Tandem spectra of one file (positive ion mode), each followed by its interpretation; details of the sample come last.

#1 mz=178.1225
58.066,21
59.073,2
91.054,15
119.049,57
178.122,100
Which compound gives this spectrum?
Composition C11H16NO+; not identified further. Likely class: Benzene and substituted derivatives. RT 0.3 min.
Candidates for C11H16NO [M]+, with the chance of each: 0.18 (3-formylphenyl)methyl-trimethylazanium, C[N+](C)(C)Cc1cccc(C=O)c1 | 0.18 (2-formylphenyl)methyl-trimethylazanium, C[N+](C)(C)Cc1ccccc1C=O | 0.16 trimethyl(phenacyl)azanium, C[N+](C)(C)CC(=O)c1ccccc1 | 0.04 (4-formylphenyl)methyl-trimethylazanium, C[N+](C)(C)Cc1ccc(C=O)cc1 | 0.44 not listed
Peaks: 58.066 = C3H8N+ | 91.054 = C7H7+ (loss of C4H9NO) | 119.049 = C8H7O+ (loss of C3H9N) | 178.122 = C11H16NO+ precursor

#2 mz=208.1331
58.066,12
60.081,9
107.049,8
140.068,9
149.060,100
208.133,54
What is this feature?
Composition C12H18NO2+; not identified further. RT 0.3 min.
Peaks: 58.066 = C3H8N+ | 60.081 = C3H10N+ | 107.049 = C7H7O+ | 149.060 = C9H9O2+ (loss of C3H9N) | 208.133 = C12H18NO2+ precursor

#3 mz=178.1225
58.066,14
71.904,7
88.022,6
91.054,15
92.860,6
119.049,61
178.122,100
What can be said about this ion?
Composition C11H16NO+; not identified further. RT 1.8 min.
Candidates for C11H16NO [M]+, with the chance of each: 0.18 (3-formylphenyl)methyl-trimethylazanium, C[N+](C)(C)Cc1cccc(C=O)c1 | 0.18 (2-formylphenyl)methyl-trimethylazanium, C[N+](C)(C)Cc1ccccc1C=O | 0.16 trimethyl(phenacyl)azanium, C[N+](C)(C)CC(=O)c1ccccc1 | 0.04 (4-formylphenyl)methyl-trimethylazanium, C[N+](C)(C)Cc1ccc(C=O)cc1 | 0.44 not listed
Peaks: 58.066 = C3H8N+ | 91.054 = C7H7+ (loss of C4H9NO) | 119.049 = C8H7O+ (loss of C3H9N) | 178.122 = C11H16NO+ precursor

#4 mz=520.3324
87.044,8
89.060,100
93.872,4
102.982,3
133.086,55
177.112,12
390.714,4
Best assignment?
C22H46O12, seen as [M+NH4]+; assigned to undecaethylene glycol, OCCOCCOCCOCCOCCOCCOCCOCCOCCOCCOCCO. Likely class: Organooxygen compounds. RT 2.0 min.
Candidates for C22H46O12 [M+NH4]+, with the chance of each: 0.95 undecaethylene glycol, OCCOCCOCCOCCOCCOCCOCCOCCOCCOCCOCCO | 0.05 not listed
Peaks: 87.044 = C4H7O2+ | 89.060 = C4H9O2+ | 133.086 = C6H13O3+ | 177.112 = C8H17O4+

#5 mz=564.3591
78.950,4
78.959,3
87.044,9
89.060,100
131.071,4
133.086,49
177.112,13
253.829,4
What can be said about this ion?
Formula C24H50O13, ion [M+NH4]+. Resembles dodecaethylene glycol (C(COCCOCCOCCOCCOCCOCCO)OCCOCCOCCOCCOCCO) but not peak for peak; possibly an isomer. Belongs to Organic oxygen compounds / Organooxygen compounds. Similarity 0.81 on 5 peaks. RT 2.0 min.
Peaks: 87.044 = C4H7O2+ | 89.060 = C4H9O2+ | 131.071 = C6H11O3+ | 133.086 = C6H13O3+ | 177.112 = C8H17O4+

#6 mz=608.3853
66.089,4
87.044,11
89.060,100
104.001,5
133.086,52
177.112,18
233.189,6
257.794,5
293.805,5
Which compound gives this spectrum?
C26H54O14, seen as [M+NH4]+; assigned to HO-PEG13-OH, OCCOCCOCCOCCOCCOCCOCCOCCOCCOCCOCCOCCOCCO. Likely class: Organooxygen compounds. RT 2.0 min.
Candidates for C26H54O14 [M+NH4]+, with the chance of each: 0.96 HO-PEG13-OH, OCCOCCOCCOCCOCCOCCOCCOCCOCCOCCOCCOCCOCCO | 0.04 not listed
Peaks: 87.044 = C4H7O2+ | 89.060 = C4H9O2+ | 133.086 = C6H13O3+ | 177.112 = C8H17O4+

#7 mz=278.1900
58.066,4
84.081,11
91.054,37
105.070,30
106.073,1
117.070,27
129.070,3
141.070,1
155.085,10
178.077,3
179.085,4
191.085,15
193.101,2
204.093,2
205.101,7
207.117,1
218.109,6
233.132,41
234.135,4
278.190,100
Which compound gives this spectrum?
Neutral formula C20H23N ([M+H]+); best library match Amitriptyline, SMILES CN(C)CCC=C1c2ccccc2CCc2ccccc21. No standard was run, so an isomer is possible. Compound class: Benzenoids > Dibenzocycloheptenes. RT 2.2 min.
Peaks: 58.066 = C3H8N+ dimethyliminium | 84.081 = C5H10N+ | 91.054 = C7H7+ benzyl/tropylium | 105.070 = C8H9+ | 117.070 = C9H9+ | 129.070 = C10H9+ | 141.070 = C11H9+ | 155.085 = C12H11+ | 179.085 = C14H11+ (loss of C6H13N) | 191.085 = C15H11+ (loss of C5H13N) | 193.101 = C15H13+ (loss of C5H11N) | 205.101 = C16H13+ (loss of C4H11N) | 207.117 = C16H15+ (loss of C4H9N) | 218.109 = C17H14+• | 233.132 = C18H17+ (loss of C2H7N) | 278.190 = C20H24N+ precursor

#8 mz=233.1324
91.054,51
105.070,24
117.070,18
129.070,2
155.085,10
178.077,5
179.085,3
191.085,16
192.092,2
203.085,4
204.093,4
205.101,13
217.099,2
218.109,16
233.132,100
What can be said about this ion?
Composition C18H17+; not identified further. RT 2.3 min.
Peaks: 91.054 = C7H7+ | 105.070 = C8H9+ | 117.070 = C9H9+ | 129.070 = C10H9+ | 155.085 = C12H11+ (loss of C6H6) | 179.085 = C14H11+ (loss of C4H6) | 191.085 = C15H11+ (loss of C3H6) | 203.085 = C16H11+ (loss of C2H6) | 205.101 = C16H13+ (loss of C2H4) | 218.109 = C17H14+• | 233.132 = C18H17+ precursor

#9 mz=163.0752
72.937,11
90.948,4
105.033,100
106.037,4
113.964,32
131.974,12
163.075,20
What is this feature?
Composition C10H11O2+; not identified further. RT 2.3 min.
Candidates, with the chance of each: 0.30 Benzoylacetone, CC(=O)CC(=O)c1ccccc1 as [M+H]+ | 0.06 Allyl benzoate, C=CCOC(=O)c1ccccc1 as [M+H]+ | 0.05 2-hydroxypropyl benzoate, CC(O)COC(=O)c1ccccc1 as [M+H-H2O]+ | 0.03 3-hydroxypropyl benzoate, O=C(OCCCO)c1ccccc1 as [M+H-H2O]+ | 0.56 not listed
Peaks: 105.033 = C7H5O+ (loss of C3H6O) | 163.075 = C10H11O2+ precursor

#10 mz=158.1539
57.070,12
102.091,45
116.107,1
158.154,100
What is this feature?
C9H20NO+; most likely C9H19NO as [M+H]+. No structure assigned. RT 2.4 min.
Peaks: 57.070 = C4H9+ | 102.091 = C5H12NO+ (loss of C4H8) | 158.154 = C9H20NO+ precursor

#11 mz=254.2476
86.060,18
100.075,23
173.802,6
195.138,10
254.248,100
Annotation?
Composition C16H32NO+; not identified further. RT 2.4 min.
Peaks: 86.060 = C4H8NO+ | 100.075 = C5H10NO+ | 254.248 = C16H32NO+ precursor

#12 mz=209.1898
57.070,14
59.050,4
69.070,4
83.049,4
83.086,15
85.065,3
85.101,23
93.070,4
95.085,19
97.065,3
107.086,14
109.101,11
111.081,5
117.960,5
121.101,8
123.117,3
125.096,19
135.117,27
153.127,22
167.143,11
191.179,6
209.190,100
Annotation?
Composition C14H25O+; not identified further. RT 2.4 min.
Candidates for C14H26O2 [M+H-H2O]+, with the chance of each: 0.30 2,4,7,9-Tetramethyl-5-decyne-4,7-diol, CC(C)CC(C)(O)C#CC(C)(O)CC(C)C | 0.70 not listed
Peaks: 57.070 = C4H9+ | 59.050 = C3H7O+ | 69.070 = C5H9+ | 83.049 = C5H7O+ | 83.086 = C6H11+ | 85.065 = C5H9O+ | 85.101 = C6H13+ | 93.070 = C7H9+ | 95.085 = C7H11+ | 97.065 = C6H9O+ | 107.086 = C8H11+ | 109.101 = C8H13+ | 111.081 = C7H11O+ (loss of C7H14) | 121.101 = C9H13+ (loss of C5H12O) | 123.117 = C9H15+ (loss of C5H10O) | 125.096 = C8H13O+ (loss of C6H12) | 135.117 = C10H15+ (loss of C4H10O) | 153.127 = C10H17O+ (loss of C4H8) | 167.143 = C11H19O+ (loss of C3H6) | 191.179 = C14H23+ (loss of H2O) | 209.190 = C14H25O+ precursor

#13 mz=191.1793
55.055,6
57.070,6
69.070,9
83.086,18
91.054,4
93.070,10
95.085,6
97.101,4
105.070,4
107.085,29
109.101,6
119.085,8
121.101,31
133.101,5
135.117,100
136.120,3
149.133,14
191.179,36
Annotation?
Composition C14H23+; not identified further. RT 2.4 min.
Peaks: 55.055 = C4H7+ | 57.070 = C4H9+ | 69.070 = C5H9+ | 83.086 = C6H11+ | 91.054 = C7H7+ | 93.070 = C7H9+ (loss of C7H14) | 95.085 = C7H11+ (loss of C7H12) | 105.070 = C8H9+ (loss of C6H14) | 107.085 = C8H11+ (loss of C6H12) | 109.101 = C8H13+ (loss of C6H10) | 119.085 = C9H11+ (loss of C5H12) | 121.101 = C9H13+ (loss of C5H10) | 133.101 = C10H13+ (loss of C4H10) | 135.117 = C10H15+ (loss of C4H8) | 149.133 = C11H17+ (loss of C3H6) | 191.179 = C14H23+ precursor

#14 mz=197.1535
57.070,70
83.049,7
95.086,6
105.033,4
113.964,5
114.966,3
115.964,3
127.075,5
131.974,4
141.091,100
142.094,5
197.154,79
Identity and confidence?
C12H21O2+; most likely C12H20O2 as [M+H]+. No structure assigned. RT 2.5 min.
Candidates for C12H20O2 [M+H]+, with the chance of each: 0.27 2-tert-butyl-5,5-dimethylcyclohexane-1,3-dione, CC1(C)CC(=O)C(C(C)(C)C)C(=O)C1 | 0.06 5,5-dimethyl-3-(2-methylpropoxy)cyclohex-2-en-1-one, CC(C)COC1=CC(=O)CC(C)(C)C1 | 0.67 not listed
Peaks: 57.070 = C4H9+ | 83.049 = C5H7O+ | 95.086 = C7H11+ | 127.075 = C7H11O2+ (loss of C5H10) | 141.091 = C8H13O2+ (loss of C4H8) | 197.154 = C12H21O2+ precursor

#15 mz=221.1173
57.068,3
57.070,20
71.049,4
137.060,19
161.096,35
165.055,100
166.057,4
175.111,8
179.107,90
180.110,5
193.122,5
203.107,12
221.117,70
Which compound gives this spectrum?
Composition C13H17O3+; not identified further. RT 2.6 min.
Peaks: 57.070 = C4H9+ | 71.049 = C4H7O+ | 137.060 = C8H9O2+ (loss of C5H8O) | 161.096 = C11H13O+ (loss of C2H4O2) | 165.055 = C9H9O3+ (loss of C4H8) | 175.111 = C12H15O+ (loss of CH2O2) | 179.107 = C11H15O2+ (loss of C2H2O) | 193.122 = C12H17O2+ (loss of CO) | 203.107 = C13H15O2+ (loss of H2O) | 221.117 = C13H17O3+ precursor

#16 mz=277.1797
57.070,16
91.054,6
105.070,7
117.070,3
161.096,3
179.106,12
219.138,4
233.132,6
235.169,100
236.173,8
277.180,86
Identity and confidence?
Composition C17H25O3+; not identified further. RT 2.6 min.
Peaks: 57.070 = C4H9+ | 91.054 = C7H7+ | 105.070 = C8H9+ | 179.106 = C11H15O2+ (loss of C6H10O) | 235.169 = C15H23O2+ (loss of C2H2O) | 277.180 = C17H25O3+ precursor

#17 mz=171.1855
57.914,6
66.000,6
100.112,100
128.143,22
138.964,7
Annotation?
C10H23N2+; most likely C10H22N2 as [M+H]+. No structure assigned. RT 2.6 min.
Peaks: 100.112 = C6H14N+ (loss of C4H9N) | 128.143 = C8H18N+ (loss of C2H5N)

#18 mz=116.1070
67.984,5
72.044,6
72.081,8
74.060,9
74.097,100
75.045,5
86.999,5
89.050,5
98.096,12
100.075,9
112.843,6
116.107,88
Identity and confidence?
Composition C6H14NO+; not identified further. RT 2.7 min.
Peaks: 72.044 = C3H6NO+ (loss of C3H8) | 72.081 = C4H10N+ (loss of C2H4O) | 74.060 = C3H8NO+ (loss of C3H6) | 74.097 = C4H12N+ (loss of C2H2O) | 98.096 = C6H12N+ (loss of H2O) | 100.075 = C5H10NO+ (loss of CH4) | 116.107 = C6H14NO+ precursor

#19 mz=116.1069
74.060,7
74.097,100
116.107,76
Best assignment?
Composition C6H14NO+; not identified further. Likely class: Carboxylic acids and derivatives. RT 4.2 min.
Peaks: 74.060 = C3H8NO+ (loss of C3H6) | 74.097 = C4H12N+ (loss of C2H2O) | 116.107 = C6H14NO+ precursor

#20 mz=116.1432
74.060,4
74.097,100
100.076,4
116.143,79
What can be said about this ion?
C7H18N+; most likely C7H17N as [M+H]+. No structure assigned. Likely class: Organonitrogen compounds. RT 5.0 min.
Candidates for C7H17N [M+H]+, with the chance of each: 0.26 CCCN(CC)CC | 0.08 Heptylamine, CCCCCCCN | 0.04 N-methyl-N-propan-2-ylpropan-2-amine, CC(C)N(C)C(C)C | 0.03 N-methyl-N-propan-2-ylpropan-1-amine, CCCN(C)C(C)C | 0.59 not listed
Peaks: 74.097 = C4H12N+ (loss of C3H6) | 116.143 = C7H18N+ precursor

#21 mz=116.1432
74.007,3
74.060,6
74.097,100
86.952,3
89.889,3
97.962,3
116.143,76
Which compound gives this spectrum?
C7H18N+; most likely C7H17N as [M+H]+. No structure assigned. Likely class: Organonitrogen compounds. RT 5.6 min.
Peaks: 74.097 = C4H12N+ (loss of C3H6) | 116.143 = C7H18N+ precursor

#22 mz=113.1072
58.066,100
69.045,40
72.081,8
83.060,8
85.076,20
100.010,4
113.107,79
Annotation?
C6H13N2+; most likely C6H12N2 as [M+H]+. No structure assigned. Likely class: Organonitrogen compounds. RT 5.7 min.
Candidates for C6H13N2 [M]+, with the chance of each: 0.15 cyanomethyl-ethyl-dimethylazanium, CC[N+](C)(C)CC#N | 0.85 not listed
Peaks: 58.066 = C3H8N+ (loss of C3H5N) | 69.045 = C3H5N2+ (loss of C3H8) | 72.081 = C4H10N+ (loss of C2H3N) | 83.060 = C4H7N2+ (loss of C2H6) | 85.076 = C4H9N2+ (loss of C2H4) | 113.107 = C6H13N2+ precursor

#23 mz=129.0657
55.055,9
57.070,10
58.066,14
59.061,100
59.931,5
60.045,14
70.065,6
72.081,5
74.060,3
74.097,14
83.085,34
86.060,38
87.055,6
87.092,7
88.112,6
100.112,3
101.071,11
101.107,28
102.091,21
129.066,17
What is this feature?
Composition C5H9N2O2+; not identified further. RT 5.8 min.
Peaks: 55.055 = C4H7+ (loss of CH2N2O2) | 57.070 = C4H9+ (loss of CN2O2) | 58.066 = C3H8N+ (loss of C2HNO2) | 59.061 = C2H7N2+ (loss of C3H2O2) | 60.045 = C2H6NO+ (loss of C3H3NO) | 70.065 = C4H8N+ (loss of CHNO2) | 86.060 = C4H8NO+ (loss of HNCO) | 87.055 = C3H7N2O+ (loss of C2H2O) | 101.071 = C4H9N2O+ (loss of CO) | 129.066 = C5H9N2O2+ precursor

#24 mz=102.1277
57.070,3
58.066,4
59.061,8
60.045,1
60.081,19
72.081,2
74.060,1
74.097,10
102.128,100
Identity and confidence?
Composition C6H16N+; not identified further. Likely class: Organonitrogen compounds. RT 5.8 min.
Peaks: 57.070 = C4H9+ (loss of C2H7N) | 58.066 = C3H8N+ (loss of C3H8) | 60.081 = C3H10N+ (loss of C3H6) | 72.081 = C4H10N+ (loss of C2H6) | 74.097 = C4H12N+ (loss of C2H4) | 102.128 = C6H16N+ precursor

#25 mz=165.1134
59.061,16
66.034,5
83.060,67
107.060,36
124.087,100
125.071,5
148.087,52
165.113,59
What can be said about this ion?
Composition C8H13N4+; not identified further. RT 5.8 min.
Peaks: 59.061 = C2H7N2+ | 66.034 = C4H4N+ (loss of C4H9N3) | 83.060 = C4H7N2+ (loss of C4H6N2) | 107.060 = C6H7N2+ (loss of C2H6N2) | 124.087 = C6H10N3+ (loss of C2H3N) | 148.087 = C8H10N3+ (loss of NH3) | 165.113 = C8H13N4+ precursor

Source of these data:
Acquired on: Q Exactive
Run type: blank
Method: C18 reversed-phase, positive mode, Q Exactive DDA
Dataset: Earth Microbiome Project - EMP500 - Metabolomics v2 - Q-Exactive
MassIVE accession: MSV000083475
